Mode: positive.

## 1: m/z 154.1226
MAIN PEAKS (>20%): 154.123 [C9H16NO+ (precursor)], 122.096 [C8H12N+ (loss of CH4O)] | OTHER PEAKS (<20%): 96.081 [C6H10N+ (loss of C3H6O)], 79.054 [C6H7+ (loss of C3H9NO)], 81.057, 81.070 [C6H9+ (loss of C3H7NO)], 55.055 [C4H7+ (loss of C5H9NO)], 67.055 [C5H7+ (loss of C4H9NO)], 95.085 [C7H11+ (loss of C2H5NO)], 94.065 [C6H8N+ (loss of C3H8O)]
Identity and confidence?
Composition C9H16NO+; not identified further. Confidence 0.99. Elutes at 0.4 min.

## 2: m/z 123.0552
MAIN PEAKS (>20%): 123.055 [C6H7N2O+ (precursor)] | OTHER PEAKS (<20%): 80.050 [C5H6N+ (loss of HNCO)], 96.044 [C5H6NO+ (loss of HCN)], 81.070, 106.029 [C6H4NO+ (loss of NH3)], 107.073, 95.085, 79.054, 95.049
Identity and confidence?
[M+H]+ of C6H6N2O: Nicotinamide, NC(=O)c1cccnc1. Likely class: Pyridines and derivatives. Confidence 0.93. Elutes at 0.4 min.
Structure candidates for C6H6N2O [M+H]+, most likely first: Nicotinamide, NC(=O)c1cccnc1 93%; not listed 7%

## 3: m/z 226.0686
MAIN PEAKS (>20%): 226.069 [C8H13NNaO5+ (precursor)], 148.037 [C6H7NNaO2+ (loss of C2H6O3)] | OTHER PEAKS (<20%): 110.071, 82.065 [C5H8N+], 209.129, 70.065 [C4H8N+], 83.060, 83.010 [C2H4NaO2+], 84.081 [C5H10N+], 209.092
Identity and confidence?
Composition C8H13NNaO5+; not identified further. This ion alone may not settle the call. Confidence 0.95. Elutes at 0.4 min.

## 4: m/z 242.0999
MAIN PEAKS (>20%): 242.100 [C9H17NNaO5+ (precursor)] | OTHER PEAKS (<20%): 112.037 [C3H7NNaO2+], 224.090 [C9H15NNaO4+ (loss of H2O)], 153.052 [C6H10NaO3+ (loss of C3H7NO2)], 84.044, 110.060, 86.097, 129.103, 209.092, 194.078 [C8H13NNaO3+ (loss of CH4O2)]
Which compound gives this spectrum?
[M+Na]+ of C9H17NO5. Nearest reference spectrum pantothenic acid, CC(C)(CO)C(O)C(=O)NCCC(=O)O; the fit is partial, so an isomer is as likely. (Organic oxygen compounds / Organooxygen compounds). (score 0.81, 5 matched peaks). Elutes at 0.6 min.

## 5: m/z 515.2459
MAIN PEAKS (>20%): 70.065 [C4H8N+], 302.135 [C12H20N3O6+], 155.081 [C7H11N2O2+], 186.124 [C8H16N3O2+] | OTHER PEAKS (<20%): 127.087 [C6H11N2O+], 72.081 [C4H10N+], 205.082 [C7H13N2O5+], 169.097 [C8H13N2O2+], 303.139, 141.102 [C7H13N2O+]
What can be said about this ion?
Likely formula C21H34N6O9 ([M+H]+, ion C21H35N6O9+). Likely class: Carboxylic acids and derivatives. Confidence 1.00. Elutes at 0.6 min.
Structure candidates for C21H34N6O9 [M+H]+, most likely first: CC(C)C(NC(=O)C(N)CC(N)=O)C(=O)N1CCCC1C(=O)NCC(=O)NC(CCC(=O)O)C(=O)O (in silico) 21%; not listed 79%

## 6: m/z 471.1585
MAIN PEAKS (>20%): 244.079 [C8H15NNaO6+], 250.069 [C10H13NNaO5+], 471.157 [C18H28N2NaO11+ (precursor)] | OTHER PEAKS (<20%): 136.062, 226.069 [C8H13NNaO5+], 152.057, 190.048 [C8H9NNaO3+], 195.833, 268.078 [C10H15NNaO6+], 84.081 [C5H10N+]
What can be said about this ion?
Likely formula C18H28N2O11 ([M+Na]+, ion C18H28N2NaO11+). Likely class: Organooxygen compounds. Confidence 0.95. Elutes at 0.7 min.

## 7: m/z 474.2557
MAIN PEAKS (>20%): 86.097 [C5H12N+], 72.081 [C4H10N+], 185.165 [C10H21N2O+], 262.103 [C9H16N3O6+], 245.077 [C9H13N2O6+], 228.050 [C9H10NO6+], 213.159 [C11H21N2O2+], 203.066 [C7H11N2O5+], 185.056 [C7H9N2O4+], 87.055 [C3H7N2O+]
What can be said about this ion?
Likely formula C20H35N5O8 ([M+H]+, ion C20H36N5O8+). Likely class: Polypeptides. Confidence 1.00. Elutes at 0.7 min.
Structure candidates for C20H35N5O8 [M+H]+, most likely first: CC(C)CC(NC(=O)C(N)C(C)C)C(=O)NC(CC(N)=O)C(=O)NC(CCC(=O)O)C(=O)O (in silico) 13%; not listed 87%

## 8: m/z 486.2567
MAIN PEAKS (>20%): 70.065 [C4H8N+], 373.172 [C15H25N4O7+], 258.108 [C10H16N3O5+], 226.118 [C10H16N3O3+], 259.092, 101.071 [C4H9N2O+], 486.256 [C21H36N5O8+ (precursor)] | OTHER PEAKS (<20%): 183.149 [C10H19N2O+], 115.086 [C5H11N2O+], 84.044 [C4H6NO+]
Identity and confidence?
Likely formula C21H35N5O8 ([M+H]+, ion C21H36N5O8+). Likely class: Polypeptides. Confidence 0.98. Elutes at 0.8 min.
Structure candidates for C21H35N5O8 [M+H]+, most likely first: CCC(C)C(N)C(=O)N1CCCC1C(=O)NC(CCC(N)=O)C(=O)NC(CCC(=O)O)C(=O)O (in silico) 7%; CC(C)CC(N)C(=O)N1CCCC1C(=O)NC(CCC(N)=O)C(=O)NC(CCC(=O)O)C(=O)O (in silico) 3%; not listed 90%

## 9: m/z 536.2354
MAIN PEAKS (>20%): 136.076 [C8H10NO+], 227.103 [C10H15N2O4+], 181.097 [C9H13N2O2+], 292.129 [C14H18N3O4+], 116.071 [C5H10NO2+] | OTHER PEAKS (<20%): 421.171 [C19H25N4O7+], 84.045 [C4H6NO+], 275.103 [C14H15N2O4+], 258.076 [C14H12NO4+], 147.044 [C9H7O2+]
Annotation?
Likely formula C24H33N5O9 ([M+H]+, ion C24H34N5O9+). Confidence 0.97. Elutes at 1.1 min.
Structure candidates for C24H33N5O9 [M+H]+, most likely first: NC(=O)CCC(NC(=O)C(N)Cc1ccc(O)cc1)C(=O)NC(CCC(=O)O)C(=O)N1CCCC1C(=O)O (in silico) 23%; not listed 77%

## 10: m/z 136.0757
MAIN PEAKS (>20%): 91.054 [C7H7+ (loss of CH3NO)], 136.076 [C8H10NO+ (precursor)], 119.049 [C8H7O+ (loss of NH3)], 55.935, 72.937, 90.948 | OTHER PEAKS (<20%): 107.950, 126.955, 125.961, 89.940
Identity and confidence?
Composition C8H10NO+; not identified further. Confidence 1.00. Elutes at 1.5 min.

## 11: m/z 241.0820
MAIN PEAKS (>20%): 84.045 [C4H6NO+], 130.050 [C5H8NO3+], 162.055 [C9H8NO2+ (loss of CH5NO3)] | OTHER PEAKS (<20%): 241.082 [C10H13N2O5+ (precursor)], 70.066
What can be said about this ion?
Composition C10H13N2O5+; not identified further. Likely class: Carboxylic acids and derivatives. Confidence 0.99. Elutes at 1.8 min.
Structure candidates for C10H14N2O6 [M+H-H2O]+, most likely first: PyroGlu-Glu, O=C(O)CCC(NC(=O)C1CCC(=O)N1)C(=O)O 21%; O=C(O)CCC1N=C(O)C(CCC(=O)O)N=C1O 4%; NC(CCC(=O)O)C(=O)N1C(=O)CCC1C(=O)O (in silico) 3%; not listed 72%

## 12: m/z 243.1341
MAIN PEAKS (>20%): 86.096 [C5H12N+], 197.129 [C10H17N2O2+ (loss of CH2O2)], 84.045 [C4H6NO+], 225.123 [C11H17N2O3+ (loss of H2O)] | OTHER PEAKS (<20%): 163.058, 129.066 [C5H9N2O2+], 141.066 [C6H9N2O2+], 162.055 [C9H8NO2+ (loss of C2H11NO2)], 198.133, 155.128
What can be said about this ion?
Likely formula C11H18N2O4 ([M+H]+, ion C11H19N2O4+). Likely class: Carboxylic acids and derivatives. Confidence 0.83. Elutes at 1.9 min.
Structure candidates for C11H18N2O4 [M+H]+, most likely first: 3-(5-butan-2-yl-3,6-dioxopiperazin-2-yl)propanoic acid, CCC(C)C1NC(=O)C(CCC(=O)O)NC1=O 4%; PyroglutamylIsoleucine, CCC(C)C(NC(=O)C1CCC(=O)N1)C(=O)O 4%; Pyroglutamylleucine, CC(C)CC(NC(=O)C1CCC(=O)N1)C(=O)O 4%; not listed 88%

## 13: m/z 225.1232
MAIN PEAKS (>20%): 86.097 [C5H12N+], 84.045 [C4H6NO+], 197.128 [C10H17N2O2+ (loss of CO)] | OTHER PEAKS (<20%): 129.066 [C5H9N2O2+ (loss of C6H8O)], 141.066 [C6H9N2O2+ (loss of C5H8O)], 225.124 [C11H17N2O3+ (precursor)], 70.066 [C4H8N+], 113.071
What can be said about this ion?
Composition C11H17N2O3+; not identified further. Likely class: Carboxylic acids and derivatives. Confidence 1.00. Elutes at 1.9 min.
Structure candidates, most likely first: Pyroglutamylleucine, CC(C)CC(NC(=O)C1CCC(=O)N1)C(=O)O as [M+H-H2O]+ 14%; CC(C)CC1NC(=O)C(CCC(=O)O)NC1=O as [M+H-H2O]+ 13%; CC(C)CC1NC(=O)C2CC(=O)CN2C1=O as [M+H]+ (in silico) 3%; not listed 70%

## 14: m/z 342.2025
MAIN PEAKS (>20%): 86.097 [C5H12N+], 132.102 [C6H14NO2+], 183.113 [C9H15N2O2+], 72.081 [C4H10N+] | OTHER PEAKS (<20%): 84.045 [C4H6NO+], 211.107 [C10H15N2O3+], 138.091 [C8H12NO+], 201.123 [C9H17N2O3+], 155.118, 184.116
Identity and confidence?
Likely formula C16H27N3O5 ([M+H]+, ion C16H28N3O5+). Likely class: Carboxylic acids and derivatives. Confidence 0.83. Elutes at 2.1 min.
Structure candidates for C16H27N3O5 [M+H]+, most likely first: CC(C)CC(NC(=O)C(NC(=O)C1CCC(=O)N1)C(C)C)C(=O)O (in silico) 9%; CCC(C)C(NC(=O)C(NC(=O)C1CCC(=O)N1)C(C)C)C(=O)O (in silico) 4%; not listed 87%

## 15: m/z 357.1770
MAIN PEAKS (>20%): 86.097 [C5H12N+], 84.045 [C4H6NO+], 132.102 [C6H14NO2+], 294.145 [C14H20N3O4+ (loss of CH5NO2)], 181.061 [C8H9N2O3+] | OTHER PEAKS (<20%): 183.112 [C9H15N2O2+], 226.083 [C9H12N3O4+], 209.056 [C9H9N2O4+], 87.055 [C3H7N2O+], 139.050 [C6H7N2O2+]
Annotation?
Likely formula C15H24N4O6 ([M+H]+, ion C15H25N4O6+). Confidence 0.99. Elutes at 2.1 min.

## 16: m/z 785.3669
MAIN PEAKS (>20%): 70.065 [C4H8N+], 324.156, 227.103 [C10H15N2O4+], 199.107 [C9H15N2O3+] | OTHER PEAKS (<20%): 133.061 [C4H9N2O3+], 195.113 [C10H15N2O2+], 569.296, 136.062 [C5H6N5+], 126.055 [C6H8NO2+], 215.140
Best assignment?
Likely formula C33H52N8O14 ([M+H]+, ion C33H53N8O14+). Likely class: Polypeptides. Confidence 0.93. Elutes at 2.3 min.
Structure candidates for C33H52N8O14 [M+H]+, most likely first: CC(C)CC(NC(=O)C(CCC(=O)O)NC(=O)C1CCCN1C(=O)C1CCCN1C(=O)C(CO)NC(=O)C(N)CCC(=O)O)C(=O)NC(CC(N)=O)C(=O)O (in silico) 10%; CCC(C)C(NC(=O)C(CCC(=O)O)NC(=O)C1CCCN1C(=O)C1CCCN1C(=O)C(CO)NC(=O)C(N)CCC(=O)O)C(=O)NC(CC(N)=O)C(=O)O (in silico) 4%; not listed 86%

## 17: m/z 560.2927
MAIN PEAKS (>20%): 217.118 [C9H17N2O4+], 70.065 [C4H8N+], 231.098 [C9H15N2O5+], 203.103 [C8H15N2O4+] | OTHER PEAKS (<20%): 86.097 [C5H12N+], 168.066 [C8H10NO3+], 199.108 [C9H15N2O3+], 140.071 [C7H10NO2+], 185.092 [C8H13N2O3+], 218.121
Best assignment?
Likely formula C24H41N5O10 ([M+H]+, ion C24H42N5O10+). Likely class: Polypeptides. Confidence 0.99. Elutes at 2.3 min.
Structure candidates for C24H41N5O10 [M+H]+, most likely first: CCC(C)C(NC(=O)C(CCC(=O)O)NC(=O)C(N)C(C)O)C(=O)N1CCCC1C(=O)NC(C(=O)O)C(C)O (in silico) 20%; not listed 80%

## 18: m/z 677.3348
MAIN PEAKS (>20%): 187.144 [C9H19N2O2+], 72.081 [C4H10N+], 215.139 [C10H19N2O3+], 217.082 [C8H13N2O5+], 86.096 [C5H12N+] | OTHER PEAKS (<20%): 247.129 [C10H19N2O5+], 74.060 [C3H8NO+], 148.060 [C5H10NO4+], 187.108 [C8H15N2O3+], 101.071 [C4H9N2O+]
Which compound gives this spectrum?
Likely formula C28H48N6O13 ([M+H]+, ion C28H49N6O13+). Likely class: Carboxylic acids and derivatives. Confidence 0.99. Elutes at 2.3 min.

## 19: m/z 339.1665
MAIN PEAKS (>20%): 180.077 [C8H10N3O2+], 208.072 [C9H10N3O3+], 110.071 [C5H8N3+] | OTHER PEAKS (<20%): 339.167 [C15H23N4O5+ (precursor)], 86.096 [C5H12N+], 226.082 [C9H12N3O4+], 181.080, 138.091 [C8H12NO+], 209.074, 132.101
Which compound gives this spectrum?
Likely formula C15H22N4O5 ([M+H]+, ion C15H23N4O5+). Likely class: Carboxylic acids and derivatives. Confidence 0.96. Elutes at 2.3 min.

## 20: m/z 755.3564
MAIN PEAKS (>20%): 70.065 [C4H8N+] | OTHER PEAKS (<20%): 227.103 [C10H15N2O4+], 266.114 [C12H16N3O4+], 324.156, 116.071 [C5H10NO2+], 195.113 [C10H15N2O2+], 199.108 [C9H15N2O3+], 133.061 [C4H9N2O3+], 187.071 [C7H11N2O4+], 86.096 [C5H12N+]
Identity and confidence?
Likely formula C32H50N8O13 ([M+H]+, ion C32H51N8O13+). Likely class: Polypeptides. Confidence 0.92. Elutes at 2.4 min.

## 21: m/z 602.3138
MAIN PEAKS (>20%): 86.097 [C5H12N+], 228.134 [C10H18N3O3+], 183.150 [C10H19N2O+] | OTHER PEAKS (<20%): 183.113 [C9H15N2O2+], 70.065 [C4H8N+], 244.093 [C9H14N3O5+], 226.082 [C9H12N3O4+], 357.176, 211.108 [C10H15N2O3+], 147.076 [C5H11N2O3+]
Which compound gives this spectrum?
Likely formula C25H43N7O10 ([M+H]+, ion C25H44N7O10+). Confidence 0.95. Elutes at 2.4 min.

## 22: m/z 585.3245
MAIN PEAKS (>20%): 70.065 [C4H8N+], 101.071 [C4H9N2O+], 226.118 [C10H16N3O3+], 115.086 [C5H11N2O+], 118.086 [C5H12NO2+] | OTHER PEAKS (<20%): 86.096 [C5H12N+], 84.045 [C4H6NO+], 183.149 [C10H19N2O+], 72.081 [C4H10N+], 585.326 [C26H45N6O9+ (precursor)]
What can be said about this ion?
Likely formula C26H44N6O9 ([M+H]+, ion C26H45N6O9+). Confidence 0.99. Elutes at 2.5 min.

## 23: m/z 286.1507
MAIN PEAKS (>20%): 286.151 [C11H20N5O4+ (precursor)], 70.065 [C4H8N+], 258.156 [C10H20N5O3+ (loss of CO)], 181.097 [C9H13N2O2+], 227.103 [C10H15N2O4+ (loss of CH5N3)], 112.087 [C5H10N3+], 209.092 [C10H13N2O3+ (loss of CH7N3O)] | OTHER PEAKS (<20%): 241.129 [C10H17N4O3+ (loss of CH3NO)], 199.108 [C9H15N2O3+ (loss of C2H5N3O)], 157.108 [C6H13N4O+]
Which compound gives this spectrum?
Composition C11H20N5O4+; not identified further. Likely class: Carboxylic acids and derivatives. Confidence 0.98. Elutes at 2.5 min.

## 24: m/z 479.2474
MAIN PEAKS (>20%): 350.205 [C16H29N3NaO4+], 237.121 [C10H18N2NaO3+], 479.248 [C21H36N4NaO7+ (precursor)], 366.163 [C15H25N3NaO6+] | OTHER PEAKS (<20%): 154.084 [C6H13NNaO2+], 348.153 [C15H23N3NaO5+], 150.053 [C6H9NNaO2+], 249.085 [C10H14N2NaO4+], 351.208, 267.095 [C10H16N2NaO5+]
Annotation?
Likely formula C21H36N4O7 ([M+Na]+, ion C21H36N4NaO7+). Confidence 0.99. Elutes at 2.6 min.

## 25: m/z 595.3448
MAIN PEAKS (>20%): 284.124 [C12H18N3O5+], 70.065 [C4H8N+], 155.081 [C7H11N2O2+], 397.208 [C18H29N4O6+] | OTHER PEAKS (<20%): 496.275 [C23H38N5O7+ (loss of C5H9NO)], 72.081 [C4H10N+], 369.214 [C17H29N4O5+], 383.192 [C17H27N4O6+], 197.128 [C10H17N2O2+], 256.130 [C11H18N3O4+]
Best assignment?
Likely formula C28H46N6O8 ([M+H]+, ion C28H47N6O8+). Likely class: Carboxylic acids and derivatives. Confidence 1.00. Elutes at 2.6 min.

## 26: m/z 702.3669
MAIN PEAKS (>20%): 86.097 [C5H12N+], 72.081 [C4H10N+], 185.165 [C10H21N2O+], 217.082 [C8H13N2O5+], 245.077 [C9H13N2O6+], 87.055 [C3H7N2O+], 229.118 [C10H17N2O4+], 246.145 [C10H20N3O4+], 70.029 [C3H4NO+], 244.093 [C9H14N3O5+]
Which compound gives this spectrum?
Likely formula C30H51N7O12 ([M+H]+, ion C30H52N7O12+). Likely class: Carboxylic acids and derivatives. Confidence 1.00. Elutes at 2.7 min.

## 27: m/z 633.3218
MAIN PEAKS (>20%): 504.279 [C23H39N5NaO6+], 407.226, 633.322 [C28H46N6NaO9+ (precursor)] | OTHER PEAKS (<20%): 615.313 [C28H44N6NaO8+ (loss of H2O)], 505.282, 304.199, 308.158 [C13H23N3NaO4+], 518.258 [C23H37N5NaO7+], 361.219, 408.226 [C22H31N3NaO3+]
Best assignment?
Likely formula C28H46N6O9 ([M+Na]+, ion C28H46N6NaO9+). Likely class: Polypeptides. Confidence 0.98. Elutes at 2.7 min.

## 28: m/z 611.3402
MAIN PEAKS (>20%): 72.081 [C4H10N+], 70.065 [C4H8N+], 86.097 [C5H12N+], 284.124 [C12H18N3O5+], 155.081 [C7H11N2O2+], 116.071 [C5H10NO2+], 173.092 [C7H13N2O3+] | OTHER PEAKS (<20%): 280.165 [C14H22N3O3+], 197.128 [C10H17N2O2+], 186.123 [C8H16N3O2+]
Identity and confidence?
Likely formula C28H46N6O9 ([M+H]+, ion C28H47N6O9+). Likely class: Polypeptides. Confidence 0.98. Elutes at 2.7 min.
Structure candidates for C28H46N6O9 [M+H]+, most likely first: CC(C)CC(NC(=O)C(NC(=O)C1CCCN1C(=O)C(N)CCC(=O)O)C(C)C)C(=O)NCC(=O)N1CCCC1C(=O)O (in silico) 9%; CCC(C)C(NC(=O)C(NC(=O)C1CCCN1C(=O)C(N)CCC(=O)O)C(C)C)C(=O)NCC(=O)N1CCCC1C(=O)O (in silico) 5%; not listed 86%

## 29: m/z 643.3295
MAIN PEAKS (>20%): 284.124 [C12H18N3O5+], 155.081 [C7H11N2O2+], 70.065 [C4H8N+], 397.208, 86.096 [C5H12N+], 369.213 | OTHER PEAKS (<20%): 256.129 [C11H18N3O4+], 127.087 [C6H11N2O+], 72.081 [C4H10N+], 197.128 [C10H17N2O2+]
Best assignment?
Likely formula C28H46N6O11 ([M+H]+, ion C28H47N6O11+). Likely class: Polypeptides. Confidence 0.98. Elutes at 2.7 min.

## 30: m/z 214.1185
MAIN PEAKS (>20%): 72.081 [C4H10N+], 141.102 [C7H13N2O+ (loss of C2H3NO2)], 127.087 [C6H11N2O+ (loss of C3H5NO2)], 186.124 [C8H16N3O2+ (loss of CO)], 169.097 [C8H13N2O2+ (loss of CH3NO)] | OTHER PEAKS (<20%): 87.055 [C3H7N2O+], 98.024 [C4H4NO2+], 124.076 [C7H10NO+ (loss of C2H6N2O2)], 96.081, 82.065
Best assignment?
Composition C9H16N3O3+; not identified further. Likely class: Carboxylic acids and derivatives. Confidence 0.97. Elutes at 2.7 min.

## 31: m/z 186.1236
MAIN PEAKS (>20%): 72.081 [C4H10N+], 127.087 [C6H11N2O+ (loss of C2H5NO)], 141.102 [C7H13N2O+ (loss of CH3NO)] | OTHER PEAKS (<20%): 98.024 [C4H4NO2+ (loss of C4H12N2)], 87.055 [C3H7N2O+ (loss of C5H9NO)], 124.076 [C7H10NO+ (loss of CH6N2O)], 169.097 [C8H13N2O2+ (loss of NH3)], 99.092 [C5H11N2+ (loss of C3H5NO2)], 96.081 [C6H10N+ (loss of C2H6N2O2)], 55.055 [C4H7+]
Best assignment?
Best ion formula, uncertain: C8H16N3O2+. Likely class: Carboxylic acids and derivatives. May be an in-source fragment. Confidence 0.89. Elutes at 2.8 min.

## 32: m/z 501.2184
MAIN PEAKS (>20%): 102.055 [C4H8NO2+], 86.097 [C5H12N+], 215.139 [C10H19N2O3+], 84.044 [C4H6NO+], 197.128 [C10H17N2O2+], 241.081 [C10H13N2O5+], 259.092 [C10H15N2O6+], 225.123 [C11H17N2O3+] | OTHER PEAKS (<20%): 130.050 [C5H8NO3+], 243.134 [C11H19N2O4+]
Identity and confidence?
Composition C21H33N4O10+; not identified further. Likely class: Polypeptides. Confidence 0.97. Elutes at 2.8 min.

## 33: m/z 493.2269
MAIN PEAKS (>20%): 493.227 [C21H34N4NaO8+ (precursor)], 380.143 [C15H23N3NaO7+], 281.074 [C10H14N2NaO6+], 263.064 [C10H12N2NaO5+], 253.152 [C11H22N2NaO3+], 235.069 [C9H12N2NaO4+] | OTHER PEAKS (<20%): 362.134, 381.144, 140.068 [C5H11NNaO2+], 262.080 [C10H13N3NaO4+]
Best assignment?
Likely formula C21H34N4O8 ([M+Na]+, ion C21H34N4NaO8+). Likely class: Polypeptides. Confidence 0.99. Elutes at 2.9 min.
Structure candidates for C21H34N4O8 [M+Na]+, most likely first: CCC(C)C(NC(=O)C(NC(=O)C(CCC(=O)O)NC(=O)C1CCC(=O)N1)C(C)C)C(=O)O (in silico) 6%; CC(C)CC(NC(=O)C(NC(=O)C(CCC(=O)O)NC(=O)C1CCC(=O)N1)C(C)C)C(=O)O (in silico) 4%; not listed 90%

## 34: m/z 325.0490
MAIN PEAKS (>20%): 204.011 [C10H6NO2S+], 222.022 [C10H8NO3S+], 176.016 [C9H6NOS+] | OTHER PEAKS (<20%): 325.049 [C13H13N2O6S+ (precursor)], 268.027 [C11H10NO5S+ (loss of C2H3NO)], 279.043 [C12H11N2O4S+ (loss of CH2O2)], 205.015, 86.097
Best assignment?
Likely formula C13H12N2O6S ([M+H]+, ion C13H13N2O6S+). Likely class: Carboxylic acids and derivatives. Confidence 0.96. Elutes at 2.9 min.

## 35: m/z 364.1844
MAIN PEAKS (>20%): 364.184 [C16H27N3NaO5+ (precursor)], 251.100 [C10H16N2NaO4+] | OTHER PEAKS (<20%): 154.084 [C6H13NNaO2+], 233.090 [C10H14N2NaO3+], 205.095 [C9H14N2NaO2+], 152.032 [C5H7NNaO3+], 86.097 [C5H12N+], 252.102, 206.097
Best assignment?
Likely formula C16H27N3O5 ([M+Na]+, ion C16H27N3NaO5+). Confidence 0.95. Elutes at 2.9 min.
Structure candidates for C16H27N3O5 [M+Na]+, most likely first: CC(C)CC(NC(=O)C(NC(=O)C1CCC(=O)N1)C(C)C)C(=O)O (in silico) 10%; CCC(C)C(NC(=O)C(NC(=O)C1CCC(=O)N1)C(C)C)C(=O)O (in silico) 3%; not listed 87%

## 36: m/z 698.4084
MAIN PEAKS (>20%): 70.065 [C4H8N+], 101.071 [C4H9N2O+], 226.119 [C10H16N3O3+], 86.096 [C5H12N+] | OTHER PEAKS (<20%): 183.149 [C10H19N2O+], 72.081 [C4H10N+], 355.161, 115.087 [C5H11N2O+], 84.045 [C4H6NO+], 211.144 [C11H19N2O2+]
Best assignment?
Likely formula C32H55N7O10 ([M+H]+, ion C32H56N7O10+). Likely class: Carboxylic acids and derivatives. Confidence 0.97. Elutes at 3.1 min.

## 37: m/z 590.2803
MAIN PEAKS (>20%): 237.121 [C10H18N2NaO3+], 590.279 [C26H41N5NaO9+ (precursor)], 350.205 [C16H29N3NaO4+], 477.196 [C20H30N4NaO8+], 378.127, 235.069 [C9H12N2NaO4+], 263.064 [C10H12N2NaO5+] | OTHER PEAKS (<20%): 138.052 [C5H9NNaO2+], 154.084 [C6H13NNaO2+], 281.074 [C10H14N2NaO6+]
Identity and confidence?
Likely formula C26H41N5O9 ([M+Na]+, ion C26H41N5NaO9+). Likely class: Polypeptides. Confidence 0.99. Elutes at 3.1 min.

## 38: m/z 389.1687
MAIN PEAKS (>20%): 389.168 [C18H26N2NaO6+ (precursor)], 276.084 [C12H15NNaO5+] | OTHER PEAKS (<20%): 70.065 [C4H8N+], 86.096 [C5H12N+], 158.058 [C8H9NNaO+], 277.087, 188.893, 297.148, 91.865, 51.897
What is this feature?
Likely formula C18H26N2O6 ([M+Na]+, ion C18H26N2NaO6+). This ion alone may not settle the call. Confidence 0.93. Elutes at 3.2 min.

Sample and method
Species: Pseudomonas psychrophila
Mass spectrometer: Q Exactive
Preparation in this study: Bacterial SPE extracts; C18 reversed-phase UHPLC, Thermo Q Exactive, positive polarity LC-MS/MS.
This injection: method: C18 RP, positive, Q Exactive
Project: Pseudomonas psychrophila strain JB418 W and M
